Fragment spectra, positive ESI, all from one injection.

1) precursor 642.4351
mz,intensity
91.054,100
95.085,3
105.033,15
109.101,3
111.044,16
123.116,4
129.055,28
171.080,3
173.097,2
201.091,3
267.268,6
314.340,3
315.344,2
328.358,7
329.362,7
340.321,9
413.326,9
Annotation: Likely formula C38H56O7 ([M+NH4]+, ion C38H60NO7+). Estimated probability 0.96. Observed at 2510 s.
Peak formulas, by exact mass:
  91.054 C7H7+
  105.033 C7H5O+
  111.044 C6H7O2+
  129.055 C6H9O3+
  267.268 C18H35O+
  328.358 C21H46NO+
  340.321 C21H42NO2+
  413.326 C24H45O5+
Ranked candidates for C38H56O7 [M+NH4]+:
  CCCCCCCCCCCCCCCCCC(=O)OCC(O)C1OC(c2ccccc2)OC2COC(c3ccccc3)OC21 (0.12)
  CC(C)CCCCCCCCCCCCCCC(=O)OCC(O)C1OC(c2ccccc2)OC2COC(c3ccccc3)OC21 (0.04)
  none of these (0.84)

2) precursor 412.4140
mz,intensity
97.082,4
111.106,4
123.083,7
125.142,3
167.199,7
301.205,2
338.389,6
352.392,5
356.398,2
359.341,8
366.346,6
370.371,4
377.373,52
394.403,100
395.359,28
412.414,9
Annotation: Ion formula C26H54NO2+; adduct and structure open. This ion alone may not settle the call. Estimated probability 0.93. Observed at 2737 s.
Peak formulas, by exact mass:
  352.392 C24H50N+ loss of C2H4O2
  394.403 C26H52NO+ loss of H2O
  412.414 precursor

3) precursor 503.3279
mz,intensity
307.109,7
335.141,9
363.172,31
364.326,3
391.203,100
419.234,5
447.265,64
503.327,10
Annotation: Likely formula C30H47O4P ([M+H]+, ion C30H48O4P+). Estimated probability 0.95. Observed at 2533 s.
Peak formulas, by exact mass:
  307.109 C16H20O4P+
  335.141 C18H24O4P+
  363.172 C20H28O4P+
  391.203 C22H32O4P+
  419.234 C24H36O4P+ loss of C6H12
  447.265 C26H40O4P+ loss of C4H8
  503.327 precursor

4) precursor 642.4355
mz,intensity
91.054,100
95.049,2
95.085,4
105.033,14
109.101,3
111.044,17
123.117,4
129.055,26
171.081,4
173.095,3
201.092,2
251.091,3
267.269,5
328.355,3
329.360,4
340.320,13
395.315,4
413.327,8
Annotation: Likely formula C38H56O7 ([M+NH4]+, ion C38H60NO7+). Estimated probability 0.95. Observed at 2574 s.
Peak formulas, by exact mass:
  91.054 C7H7+
  95.085 C7H11+
  105.033 C7H5O+
  111.044 C6H7O2+
  129.055 C6H9O3+
  267.269 C18H35O+
  340.320 C21H42NO2+
  395.315 C24H43O4+
  413.327 C24H45O5+
Ranked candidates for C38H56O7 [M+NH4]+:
  CCCCCCCCCCCCCCCCCC(=O)OCC(O)C1OC(c2ccccc2)OC2COC(c3ccccc3)OC21 (0.12)
  CC(C)CCCCCCCCCCCCCCC(=O)OCC(O)C1OC(c2ccccc2)OC2COC(c3ccccc3)OC21 (0.04)
  none of these (0.84)

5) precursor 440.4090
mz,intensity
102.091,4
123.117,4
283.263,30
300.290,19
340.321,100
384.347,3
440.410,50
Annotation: Likely formula C27H53NO3 ([M+H]+, ion C27H54NO3+). Estimated probability 0.95. Observed at 2581 s.
Peak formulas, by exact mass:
  123.117 C9H15+
  283.263 C18H35O2+
  300.290 C18H38NO2+
  340.321 C21H42NO2+
  440.410 precursor
Ranked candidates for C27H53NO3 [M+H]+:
  CCCCCCCCCCCCCCCC(=O)OCCN1C(C)(C)CC(O)CC1(C)C (in silico) (0.20)
  none of these (0.80)

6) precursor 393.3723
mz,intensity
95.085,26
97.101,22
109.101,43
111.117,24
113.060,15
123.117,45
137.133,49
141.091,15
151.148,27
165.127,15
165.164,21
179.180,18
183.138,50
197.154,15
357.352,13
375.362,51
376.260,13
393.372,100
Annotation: Best ion formula, uncertain: C26H49O2+. Estimated probability 0.82. Observed at 2573 s.
Peak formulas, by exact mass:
  95.085 C7H11+
  97.101 C7H13+
  109.101 C8H13+
  111.117 C8H15+
  113.060 C6H9O2+
  123.117 C9H15+
  137.133 C10H17+
  141.091 C8H13O2+
  151.148 C11H19+
  165.127 C11H17O+
  165.164 C12H21+
  179.180 C13H23+
  183.138 C11H19O2+
  197.154 C12H21O2+
  357.352 C26H45+ loss of 2 H2O
  375.362 C26H47O+ loss of H2O
  393.372 precursor

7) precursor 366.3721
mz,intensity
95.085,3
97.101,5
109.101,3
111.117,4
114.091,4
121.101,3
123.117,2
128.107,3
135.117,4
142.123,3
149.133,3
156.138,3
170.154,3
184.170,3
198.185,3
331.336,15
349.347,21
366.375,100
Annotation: Likely formula C24H47NO ([M+H]+, ion C24H48NO+). Class: Fatty Acyls. Estimated probability 0.98. Observed at 2776 s.
Peak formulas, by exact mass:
  95.085 C7H11+
  97.101 C7H13+
  109.101 C8H13+
  111.117 C8H15+
  114.091 C6H12NO+
  121.101 C9H13+
  123.117 C9H15+
  128.107 C7H14NO+
  135.117 C10H15+
  142.123 C8H16NO+
  149.133 C11H17+
  156.138 C9H18NO+
  170.154 C10H20NO+
  184.170 C11H22NO+
  198.185 C12H24NO+
  331.336 C24H43+ loss of H2O + NH3
  349.347 C24H45O+ loss of NH3
  366.375 precursor

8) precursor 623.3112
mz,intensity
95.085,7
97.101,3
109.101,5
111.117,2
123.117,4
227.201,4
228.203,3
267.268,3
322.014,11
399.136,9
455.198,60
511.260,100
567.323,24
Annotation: Unknown. Observed at 2585 s.

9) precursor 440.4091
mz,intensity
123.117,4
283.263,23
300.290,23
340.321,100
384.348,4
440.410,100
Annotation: Likely formula C27H53NO3 ([M+H]+, ion C27H54NO3+). Estimated probability 0.94. Observed at 2721 s.
Peak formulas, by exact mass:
  283.263 C18H35O2+
  300.290 C18H38NO2+
  340.321 C21H42NO2+
  384.348 C23H46NO3+ loss of C4H8
  440.410 precursor
Ranked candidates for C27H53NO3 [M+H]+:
  CCCCCCCCCCCCCCCC(=O)OCCN1C(C)(C)CC(O)CC1(C)C (in silico) (0.20)
  none of these (0.80)

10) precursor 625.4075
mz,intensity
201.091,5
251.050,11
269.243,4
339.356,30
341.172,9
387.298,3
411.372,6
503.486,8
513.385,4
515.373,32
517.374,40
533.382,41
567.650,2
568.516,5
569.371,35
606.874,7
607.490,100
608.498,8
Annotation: Not annotated. Observed at 2631 s.

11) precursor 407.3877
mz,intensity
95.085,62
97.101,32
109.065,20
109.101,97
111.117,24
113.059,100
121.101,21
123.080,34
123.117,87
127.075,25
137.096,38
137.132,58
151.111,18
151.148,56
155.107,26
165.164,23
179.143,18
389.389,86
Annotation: Likely formula C27H50O2 ([M+H]+, ion C27H51O2+). Estimated probability 0.90. Observed at 2730 s.
Peak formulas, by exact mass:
  95.085 C7H11+
  97.101 C7H13+
  109.065 C7H9O+
  109.101 C8H13+
  111.117 C8H15+
  113.059 C6H9O2+
  121.101 C9H13+
  123.080 C8H11O+
  123.117 C9H15+
  127.075 C7H11O2+
  137.096 C9H13O+
  137.132 C10H17+
  151.111 C10H15O+
  151.148 C11H19+
  155.107 C9H15O2+
  165.164 C12H21+
  179.143 C12H19O+
Ranked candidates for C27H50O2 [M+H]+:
  CCCCCCCCCCCCCCCCCCCCCCC1=CC(C)OC1=O (in silico) (0.07)
  none of these (0.93)

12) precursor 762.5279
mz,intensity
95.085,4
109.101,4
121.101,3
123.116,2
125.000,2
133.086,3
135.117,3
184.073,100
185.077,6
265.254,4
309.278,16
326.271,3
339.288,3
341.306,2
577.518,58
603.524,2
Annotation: Fragments are those of a phosphatidylserine. Mass fits PS 34:1, C40H76NO10P, as [M+H]+. Only the total of carbons and double bonds is known. Observed at 2772 s.
Peak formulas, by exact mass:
  95.085 C7H11+
  109.101 C8H13+
  309.278 C20H37O2+
  577.518 C37H69O4+

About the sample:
Organism or sample type: Homo sapiens
Instrument: LTQ Orbitrap Velos
Preparation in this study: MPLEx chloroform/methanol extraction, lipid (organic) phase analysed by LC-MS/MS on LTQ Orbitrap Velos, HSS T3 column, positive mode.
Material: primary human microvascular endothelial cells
Time: 24 h
Treatment: icMERS-CoV infection
Method: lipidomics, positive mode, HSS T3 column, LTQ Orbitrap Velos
Extract: MPLEx chloroform phase (lipids)
Title: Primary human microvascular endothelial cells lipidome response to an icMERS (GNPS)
